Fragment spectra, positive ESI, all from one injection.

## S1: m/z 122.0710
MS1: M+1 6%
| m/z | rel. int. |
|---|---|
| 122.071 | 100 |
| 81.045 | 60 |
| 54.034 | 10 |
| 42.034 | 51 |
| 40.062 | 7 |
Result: Ion formula C6H8N3+; adduct and structure open. Eluted at 348 s. Energy setting: 50.
Peak formulas, by exact mass: 42.034 C2H4N+ loss of C4H4N2; 54.034 C3H4N+ loss of C3H4N2; 81.045 C4H5N2+ loss of C2H3N; 122.071 C6H8N3+ (precursor)

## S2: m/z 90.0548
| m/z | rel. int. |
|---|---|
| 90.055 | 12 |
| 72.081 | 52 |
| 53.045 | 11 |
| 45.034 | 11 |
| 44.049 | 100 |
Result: Likely formula C3H7NO2 ([M+H]+, ion C3H8NO2+). Class: Carboxylic acids and derivatives. Eluted at 348 s. Energy setting: 50.
Chance of each structure for C3H7NO2 [M+H]+: 49% Alanine, CC(N)C(=O)O; 13% Sarcosine, CNCC(=O)O; 38% none of these
Peak formulas, by exact mass: 44.049 C2H6N+ loss of CH2O2; 45.034 C2H5O+ loss of CH3NO; 90.055 C3H8NO2+ (precursor)

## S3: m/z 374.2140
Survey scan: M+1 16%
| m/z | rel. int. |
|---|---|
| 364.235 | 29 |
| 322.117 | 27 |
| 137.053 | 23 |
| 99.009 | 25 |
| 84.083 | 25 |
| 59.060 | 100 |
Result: No annotation. Eluted at 348 s. Energy setting: 50.

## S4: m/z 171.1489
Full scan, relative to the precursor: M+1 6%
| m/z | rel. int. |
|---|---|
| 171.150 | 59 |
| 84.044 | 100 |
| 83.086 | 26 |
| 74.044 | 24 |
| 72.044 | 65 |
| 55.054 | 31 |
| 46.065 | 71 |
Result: Likely formula C9H18N2O ([M+H]+, ion C9H19N2O+). Eluted at 348 s. Energy setting: 50.
Peak formulas, by exact mass: 46.065 C2H8N+; 55.054 C4H7+; 72.044 C3H6NO+ loss of C6H13N; 83.086 C6H11+ loss of C3H8N2O; 84.044 C4H6NO+ loss of C5H13N; 171.150 C9H19N2O+ (precursor)

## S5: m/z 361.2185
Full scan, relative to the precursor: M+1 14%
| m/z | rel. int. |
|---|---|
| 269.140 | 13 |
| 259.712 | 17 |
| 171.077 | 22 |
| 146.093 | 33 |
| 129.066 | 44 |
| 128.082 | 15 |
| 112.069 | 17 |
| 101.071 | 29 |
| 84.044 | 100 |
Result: C14H29N6O5+ fits the precursor and fragments; [M+H]+ of C14H28N6O5. Structure not assigned. Eluted at 349 s. Energy setting: 50.
Peak formulas, by exact mass: 84.044 C4H6NO+; 101.071 C4H9N2O+; 128.082 C5H10N3O+; 129.066 C5H9N2O2+; 146.093 C5H12N3O2+; 171.077 C7H11N2O3+

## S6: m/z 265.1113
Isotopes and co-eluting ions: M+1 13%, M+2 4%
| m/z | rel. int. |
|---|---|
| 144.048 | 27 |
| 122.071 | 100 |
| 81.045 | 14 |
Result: Ion formula C12H17N4OS+; adduct and structure open. Class: Diazines. Eluted at 350 s. Energy setting: 50.
Peak formulas, by exact mass: 81.045 C4H5N2+; 122.071 C6H8N3+; 144.048 C6H10NOS+

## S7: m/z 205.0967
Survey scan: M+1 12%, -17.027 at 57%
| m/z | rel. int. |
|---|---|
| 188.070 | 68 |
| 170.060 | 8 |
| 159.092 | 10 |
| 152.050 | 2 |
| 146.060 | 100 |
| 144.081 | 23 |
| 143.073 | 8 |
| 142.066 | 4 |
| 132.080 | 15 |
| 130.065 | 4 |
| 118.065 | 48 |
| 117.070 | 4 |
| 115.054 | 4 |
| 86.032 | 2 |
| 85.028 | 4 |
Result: Tryptophan, C11H12N2O2, [M+H]+, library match (level 2). SMILES NC(Cc1c[nH]c2ccccc12)C(=O)O. Compound class: Organoheterocyclic compounds > Indoles and derivatives. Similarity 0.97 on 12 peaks. Eluted at 350 s. Energy setting: 50.
Peak formulas, by exact mass: 115.054 C9H7+ loss of C2H6N2O2; 117.070 C9H9+ loss of C2H4N2O2; 118.065 C8H8N+ loss of C3H5NO2; 130.065 C9H8N+ indolylmethyl (quinolinium); 132.080 C9H10N+ loss of C2H3NO2; 142.066 C10H8N+ loss of CH5NO2; 144.081 C10H10N+ loss of CH3NO2; 146.060 C9H8NO+ loss of C2H5NO; 159.092 C10H11N2+ tryptophan immonium; 170.060 C11H8NO+ loss of H2O + NH3; 188.070 C11H10NO2+ loss of NH3

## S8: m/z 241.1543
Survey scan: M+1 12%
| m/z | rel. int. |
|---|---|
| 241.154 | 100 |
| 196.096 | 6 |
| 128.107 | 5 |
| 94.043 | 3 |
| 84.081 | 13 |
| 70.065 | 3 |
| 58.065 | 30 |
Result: Ion formula C12H21N2O3+; adduct and structure open. Class: Carboxylic acids and derivatives. Eluted at 350 s. Energy setting: 50.
Chance of each structure: 30% N,N-dimethyl-prolyl-proline, C[N+]1(C)CCCC1C(=O)N1CCCC1C(=O)O as [M]+; 3% CN(C)CCC=CC(=O)N1CCCC1C(=O)O as [M+H]+ (in silico); 67% none of these
Peak formulas, by exact mass: 58.065 C3H8N+; 70.065 C4H8N+; 84.081 C5H10N+; 128.107 C7H14NO+; 196.096 C10H14NO3+ loss of C2H7N; 241.154 C12H21N2O3+ (precursor)

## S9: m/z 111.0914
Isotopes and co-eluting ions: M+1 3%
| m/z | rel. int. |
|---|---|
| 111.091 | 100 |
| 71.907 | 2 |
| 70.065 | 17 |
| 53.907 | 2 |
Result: Ion formula C6H11N2+; adduct and structure open. Eluted at 350 s. Energy setting: 50.
Peak formulas, by exact mass: 70.065 C4H8N+ loss of C2H3N; 111.091 C6H11N2+ (precursor)

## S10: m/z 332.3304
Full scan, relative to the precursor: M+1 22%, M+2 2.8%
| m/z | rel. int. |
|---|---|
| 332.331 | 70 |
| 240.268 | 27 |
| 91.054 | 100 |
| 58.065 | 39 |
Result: Ion formula C23H42N+; adduct and structure open. Class: Benzene and substituted derivatives. Eluted at 351 s. Energy setting: 50.
Peak formulas, by exact mass: 58.065 C3H8N+; 91.054 C7H7+; 240.268 C16H34N+ loss of C7H8; 332.331 C23H42N+ (precursor)

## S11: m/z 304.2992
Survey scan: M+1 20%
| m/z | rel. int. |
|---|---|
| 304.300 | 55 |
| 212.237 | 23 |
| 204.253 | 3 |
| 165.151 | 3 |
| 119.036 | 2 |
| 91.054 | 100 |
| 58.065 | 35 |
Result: Ion formula C21H38N+; adduct and structure open. Class: Benzene and substituted derivatives. Eluted at 351 s. Energy setting: 50.
Peak formulas, by exact mass: 58.065 C3H8N+; 91.054 C7H7+; 212.237 C14H30N+ loss of C7H8; 304.300 C21H38N+ (precursor)

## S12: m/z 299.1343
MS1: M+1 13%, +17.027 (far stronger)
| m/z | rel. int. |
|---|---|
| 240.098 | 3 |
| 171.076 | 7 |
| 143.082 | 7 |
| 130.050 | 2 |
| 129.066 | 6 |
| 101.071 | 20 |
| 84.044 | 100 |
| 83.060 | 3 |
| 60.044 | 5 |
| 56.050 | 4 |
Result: Likely formula C12H18N4O5 ([M+H]+, ion C12H19N4O5+). Class: Carboxylic acids and derivatives. Eluted at 351 s. Energy setting: 50.
Chance of each structure for C12H18N4O5 [M+H]+: 16% CC(=O)NC(CCC(N)=O)C(=O)NC1CCC(=O)NC1=O (in silico); 3% CC(=O)NC(CCC(N)=O)C(=O)NC(=O)C1CCC(=O)N1 (in silico); 81% none of these
Peak formulas, by exact mass: 56.050 C3H6N+; 60.044 C2H6NO+; 84.044 C4H6NO+; 101.071 C4H9N2O+; 129.066 C5H9N2O2+; 143.082 C6H11N2O2+; 171.076 C7H11N2O3+

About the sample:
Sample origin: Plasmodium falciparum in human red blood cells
Instrument: Thermo Orbitrap Exploris 240
This injection: dose: 41 µM; time: 8 h; strain: PfD7-GFP; health: infected; material: red blood cells; chromatography: HILIC; Atlantis Premier BEH Z-HILIC (100 x 2.1mm, 1.7um)
Dataset: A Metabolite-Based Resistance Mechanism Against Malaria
